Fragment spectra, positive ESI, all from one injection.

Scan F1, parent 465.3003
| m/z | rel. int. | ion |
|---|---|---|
| 95.0859 | 7 | C7H11+ |
| 107.0860 | 8 | C8H11+ |
| 119.0857 | 7 | C9H11+ |
| 145.1009 | 9 | C11H13+ |
| 147.1169 | 8 |  |
| 159.1172 | 8 |  |
| 187.1483 | 8 |  |
| 259.1324 | 12 | C16H19O3+ |
| 295.1696 | 14 | C20H23O2+ |
| 303.0500 | 10 |  |
| 389.2464 | 10 | C27H33O2+ loss of C3H8O2 |
| 429.2802 | 13 | C30H37O2+ loss of 2 H2O |
| 447.2897 | 38 | C30H39O3+ loss of H2O |
| 465.3000 | 100 | C30H41O4+ precursor |
Call: Ion formula probably C30H41O4+. It comes off at 6.4 min.

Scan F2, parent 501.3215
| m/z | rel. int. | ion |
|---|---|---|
| 145.1020 | 8 | C11H13+ |
| 175.1492 | 10 | C13H19+ |
| 187.1116 | 7 | C13H15O+ |
| 187.1481 | 10 |  |
| 205.1588 | 14 |  |
| 223.1697 | 11 | C14H23O2+ |
| 277.1431 | 30 | C16H21O4+ |
| 333.7655 | 7 |  |
| 333.8001 | 7 |  |
| 435.2906 | 9 | C29H39O3+ loss of CH6O3 |
| 453.3012 | 24 | C29H41O4+ loss of CH4O2 |
| 465.3013 | 23 | C30H41O4+ loss of 2 H2O |
| 483.3118 | 56 | C30H43O5+ loss of H2O |
| 501.3224 | 100 | C30H45O6+ precursor |
Call: Composition C30H45O6+; not identified further. It comes off at 6.6 min.

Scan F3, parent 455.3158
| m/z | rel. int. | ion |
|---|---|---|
| 95.0862 | 10 | C7H11+ |
| 147.1170 | 14 |  |
| 159.1172 | 9 |  |
| 173.1329 | 12 |  |
| 185.0963 | 13 | C13H13O+ |
| 199.1119 | 16 | C14H15O+ |
| 205.1591 | 11 |  |
| 215.1794 | 9 | C16H23+ |
| 217.1225 | 15 | C14H17O2+ |
| 231.1381 | 15 | C15H19O2+ |
| 379.2622 | 11 | C26H35O2+ loss of C3H8O2 |
| 419.2948 | 22 | C29H39O2+ loss of 2 H2O |
| 437.3051 | 50 | C29H41O3+ loss of H2O |
| 455.3157 | 100 | C29H43O4+ precursor |
Call: Composition C29H43O4+; not identified further. It comes off at 6.7 min.

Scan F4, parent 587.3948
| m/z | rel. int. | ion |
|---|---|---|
| 145.1013 | 35 | C11H13+ |
| 147.1170 | 35 |  |
| 159.1170 | 33 |  |
| 161.1326 | 37 |  |
| 173.1324 | 34 |  |
| 189.1639 | 47 |  |
| 197.1329 | 35 | C15H17+ |
| 205.1595 | 44 |  |
| 207.1747 | 38 | C14H23O+ |
| 431.2936 | 40 |  |
| 449.3050 | 92 |  |
| 467.3152 | 100 | C30H43O4+ |
| 485.3269 | 42 | C30H45O5+ |
| 569.3862 | 45 | C35H53O6+ loss of H2O |
Call: Composition C35H55O7+; not identified further. It comes off at 7.0 min.

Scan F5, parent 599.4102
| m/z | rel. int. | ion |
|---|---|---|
| 81.0706 | 12 | C6H9+ |
| 107.0859 | 15 | C8H11+ |
| 121.1015 | 23 |  |
| 133.1014 | 14 |  |
| 145.1014 | 15 | C11H13+ |
| 157.1018 | 16 | C12H13+ |
| 165.0908 | 22 | C10H13O2+ |
| 167.1073 | 18 | C10H15O2+ |
| 171.1171 | 12 | C13H15+ |
| 221.1535 | 61 | C14H21O2+ |
| 233.1536 | 23 | C15H21O2+ |
| 281.1895 | 17 | C20H25O+ |
| 507.3474 | 74 | C33H47O4+ loss of C7H8 |
| 599.4106 | 100 | C40H55O4+ precursor |
Call: Composition C40H55O4+; not identified further. Class: Prenol lipids. It comes off at 7.3 min.

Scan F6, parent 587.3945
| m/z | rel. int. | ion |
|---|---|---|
| 149.1323 | 35 |  |
| 187.1479 | 29 |  |
| 189.1637 | 35 |  |
| 197.1332 | 51 | C15H17+ |
| 205.1591 | 36 |  |
| 207.1749 | 36 | C14H23O+ |
| 243.1385 | 36 | C16H19O2+ |
| 391.2618 | 32 |  |
| 431.2957 | 52 |  |
| 437.3073 | 36 | C29H41O3+ |
| 449.3056 | 91 |  |
| 455.3163 | 40 | C29H43O4+ |
| 467.3159 | 100 | C30H43O4+ |
| 569.3850 | 72 | C35H53O6+ loss of H2O |
Call: Composition C35H55O7+; not identified further. It comes off at 7.5 min.

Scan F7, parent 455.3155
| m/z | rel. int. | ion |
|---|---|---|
| 147.1171 | 13 |  |
| 159.1165 | 9 |  |
| 173.1327 | 11 |  |
| 177.0886 | 12 |  |
| 185.0961 | 14 | C13H13O+ |
| 199.1115 | 16 | C14H15O+ |
| 205.1587 | 12 |  |
| 215.1794 | 10 | C16H23+ |
| 217.1223 | 14 | C14H17O2+ |
| 231.1381 | 12 | C15H19O2+ |
| 379.2624 | 12 | C26H35O2+ loss of C3H8O2 |
| 419.2944 | 18 | C29H39O2+ loss of 2 H2O |
| 437.3054 | 48 | C29H41O3+ loss of H2O |
| 455.3157 | 100 | C29H43O4+ precursor |
Call: Composition C29H43O4+; not identified further. May be an in-source fragment of F6. It comes off at 7.5 min.

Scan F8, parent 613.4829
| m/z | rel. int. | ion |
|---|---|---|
| 67.0549 | 10 | C5H7+ |
| 81.0706 | 16 | C6H9+ |
| 95.0861 | 16 | C7H11+ |
| 109.1015 | 13 | C8H13+ |
| 121.1014 | 11 |  |
| 135.1168 | 9 | C10H15+ |
| 147.1166 | 8 |  |
| 161.1326 | 8 |  |
| 259.2058 | 12 | C18H27O+ |
| 261.2213 | 16 | C18H29O+ |
| 335.2581 | 26 | C21H35O3+ |
| 337.2728 | 11 | C21H37O3+ |
| 595.4723 | 13 | C39H63O4+ loss of H2O |
| 613.4832 | 100 | C39H65O5+ precursor |
Call: C39H65O5+; most likely C39H64O5 as [M+H]+. No structure assigned. Class: Glycerolipids. It comes off at 7.5 min.

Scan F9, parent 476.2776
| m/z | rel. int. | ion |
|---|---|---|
| 62.0608 | 29 | C2H8NO+ |
| 67.0551 | 4 |  |
| 81.0705 | 7 | C6H9+ |
| 95.0861 | 7 | C7H11+ |
| 121.1012 | 4 |  |
| 133.1011 | 3 |  |
| 171.0140 | 11 |  |
| 191.1077 | 3 |  |
| 216.0636 | 5 | C5H15NO6P+ |
| 261.2216 | 7 | C18H29O+ |
| 304.2642 | 9 | C20H34NO+ |
| 335.2583 | 100 | C21H35O3+ |
| 458.2687 | 4 |  |
| 476.2776 | 4 | C23H43NO7P+ precursor |
Call: Level 3: LPE 18:3 | C23H42NO7P | [M+H]+. It comes off at 7.6 min.

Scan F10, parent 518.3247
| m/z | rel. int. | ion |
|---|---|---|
| 86.0970 | 7 | C5H12N+ |
| 104.1074 | 77 | C5H14NO+ |
| 184.0735 | 100 | C5H15NO4P+ |
| 500.3143 | 10 | C26H47NO6P+ loss of H2O |
| 518.3246 | 29 | C26H49NO7P+ precursor |
Call: lysophosphatidylcholine; LPC 18:3; C26H48NO7P; [M+H]+. The chain is known only by its carbons and double bonds. It comes off at 7.6 min.

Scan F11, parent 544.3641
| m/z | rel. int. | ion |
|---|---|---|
| 69.0707 | 45 | C5H9+ |
| 81.0705 | 25 | C6H9+ |
| 88.0398 | 22 | C3H6NO2+ |
| 95.0859 | 21 | C7H11+ |
| 107.0860 | 33 | C8H11+ |
| 109.1018 | 17 | C8H13+ |
| 116.0347 | 22 | C4H6NO3+ |
| 134.0450 | 100 | C4H8NO4+ |
| 157.1012 | 31 | C12H13+ |
| 163.1484 | 19 | C12H19+ |
| 173.0966 | 40 | C12H13O+ |
| 175.1117 | 56 | C12H15O+ |
| 187.1125 | 20 | C13H15O+ |
| 377.3190 | 44 | C28H41+ |
Call: C32H50NO6+; most likely C32H49NO6 as [M+H]+. No structure assigned. It comes off at 7.6 min.

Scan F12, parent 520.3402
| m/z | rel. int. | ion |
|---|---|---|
| 60.0816 | 2 |  |
| 86.0970 | 7 | C5H12N+ |
| 104.1074 | 73 | C5H14NO+ |
| 184.0735 | 100 | C5H15NO4P+ |
| 337.2743 | 2 |  |
| 502.3298 | 11 | C26H49NO6P+ loss of H2O |
| 520.3405 | 30 | C26H51NO7P+ precursor |
Call: Lipid: LPC 18:2 (C26H50NO7P, [M+H]+). It comes off at 7.9 min.

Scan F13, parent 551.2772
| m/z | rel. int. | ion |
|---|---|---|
| 98.9847 | 98 | H4O4P+ |
| 116.9949 | 2 |  |
| 135.0806 | 9 | C9H11O+ |
| 155.0111 | 2 |  |
| 155.0469 | 20 | C4H12O4P+ |
| 161.0963 | 11 | C11H13O+ |
| 173.0963 | 10 | C12H13O+ |
| 191.1068 | 100 | C12H15O2+ |
| 211.1096 | 9 | C8H20O4P+ |
| 305.1534 | 3 |  |
Call: C29H44O8P+; most likely C29H43O8P as [M+H]+. No structure assigned. It comes off at 8.1 min.
Structure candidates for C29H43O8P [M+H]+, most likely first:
- CCCCOP(=O)(OCCCC)OCC(O)COc1ccc(C(C)(C)c2ccc(OCC3CO3)cc2)cc1 (in silico): 0.20
- not listed: 0.80

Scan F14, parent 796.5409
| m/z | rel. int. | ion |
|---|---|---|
| 57.0707 | 33 | C4H9+ |
| 87.0446 | 26 | C4H7O2+ |
| 89.0603 | 100 | C4H9O2+ |
| 121.0651 | 8 | C8H9O+ |
| 131.0705 | 12 | C6H11O3+ |
| 133.0861 | 77 |  |
| 147.0806 | 8 | C10H11O+ |
| 165.0912 | 10 | C10H13O2+ |
| 175.0968 | 8 | C8H15O4+ |
| 177.1122 | 24 | C8H17O4+ |
| 184.0739 | 7 |  |
| 233.1900 | 23 | C16H25O+ |
| 277.2164 | 39 | C18H29O2+ |
| 339.2903 | 9 | C21H39O3+ |
Call: C40H78NO14+; most likely C40H74O14 as [M+NH4]+. No structure assigned. Class: Benzene and substituted derivatives. It comes off at 8.1 min.
Structure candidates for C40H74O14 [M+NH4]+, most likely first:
- Triton X-100.13, CC(C)(C)CC(C)(C)c1ccc(OCCOCCOCCOCCOCCOCCOCCOCCOCCOCCOCCOCCOCCO)cc1: 0.48
- CCCCCCCCc1ccc(OCCOCCOCCOCCOCCOCCOCCOCCOCCOCCOCCOCCOCCO)cc1: 0.15
- not listed: 0.37

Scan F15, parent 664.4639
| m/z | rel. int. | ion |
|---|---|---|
| 57.0707 | 38 | C4H9+ |
| 87.0446 | 20 | C4H7O2+ |
| 89.0603 | 100 | C4H9O2+ |
| 121.0651 | 12 | C8H9O+ |
| 131.0706 | 12 | C6H11O3+ |
| 133.0861 | 93 |  |
| 147.0806 | 11 | C10H11O+ |
| 165.0912 | 17 | C10H13O2+ |
| 177.1124 | 30 | C8H17O4+ |
| 233.1901 | 28 |  |
| 277.2164 | 55 | C18H29O2+ |
| 321.2426 | 10 | C20H33O3+ |
| 647.4356 | 15 | C34H63O11+ loss of NH3 |
| 664.4614 | 10 | C34H66NO11+ precursor |
Call: Level 3: related to the [M+NH4]+ ion of Nonoxynol-9, CCCCCCCCCc1ccc(OCCOCCOCCOCCOCCOCCOCCOCCOCCO)cc1, with +CH2O (+30.0106 Da). So [M+NH4]+ of C34H62O11. Treat the relationship as a lead only. It comes off at 8.1 min.

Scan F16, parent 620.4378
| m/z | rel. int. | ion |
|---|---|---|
| 57.0708 | 38 | C4H9+ |
| 87.0447 | 18 | C4H7O2+ |
| 89.0603 | 100 | C4H9O2+ |
| 121.0651 | 14 | C8H9O+ |
| 133.0861 | 95 |  |
| 165.0912 | 21 | C10H13O2+ |
| 177.1124 | 33 | C8H17O4+ |
| 209.1174 | 11 | C12H17O3+ |
| 233.1902 | 30 | C16H25O+ |
| 277.2164 | 58 | C18H29O2+ |
| 321.2427 | 13 | C20H33O3+ |
| 491.2863 | 11 | C24H43O10+ |
| 603.4113 | 22 | C32H59O10+ loss of NH3 |
| 620.4365 | 15 | C32H62NO10+ precursor |
Call: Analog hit: Nonoxynol-9 | CCCCCCCCCc1ccc(OCCOCCOCCOCCOCCOCCOCCOCCOCCO)cc1 | [M+NH4]+ | delta -14.0157 | -CH2. Ion C32H62NO10+, neutral C32H58O10. Probably one CH2 fewer (demethylated form or lower homolog); the site is not known. The link is tentative. It comes off at 8.2 min.

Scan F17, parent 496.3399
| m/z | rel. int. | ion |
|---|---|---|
| 86.0970 | 6 | C5H12N+ |
| 104.1075 | 80 | C5H14NO+ |
| 184.0735 | 100 | C5H15NO4P+ |
| 258.1103 | 2 |  |
| 313.2738 | 3 |  |
| 333.1513 | 3 |  |
| 478.3296 | 11 | C24H49NO6P+ loss of H2O |
| 496.3402 | 34 | C24H51NO7P+ precursor |
Call: LPC 16:0, C24H50NO7P, [M+H]+; lysophosphatidylcholine by its class-specific fragments. Branching and the place of the chain on the backbone are not determined. It comes off at 8.4 min.

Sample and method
Organism: Jeffersonia diphylla
Instrument: Orbitrap Fusion
Study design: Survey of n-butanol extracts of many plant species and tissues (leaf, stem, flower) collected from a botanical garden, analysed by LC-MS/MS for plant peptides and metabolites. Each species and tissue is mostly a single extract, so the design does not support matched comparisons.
Material: leaf
Setting: botanical garden, adult live plants
Study: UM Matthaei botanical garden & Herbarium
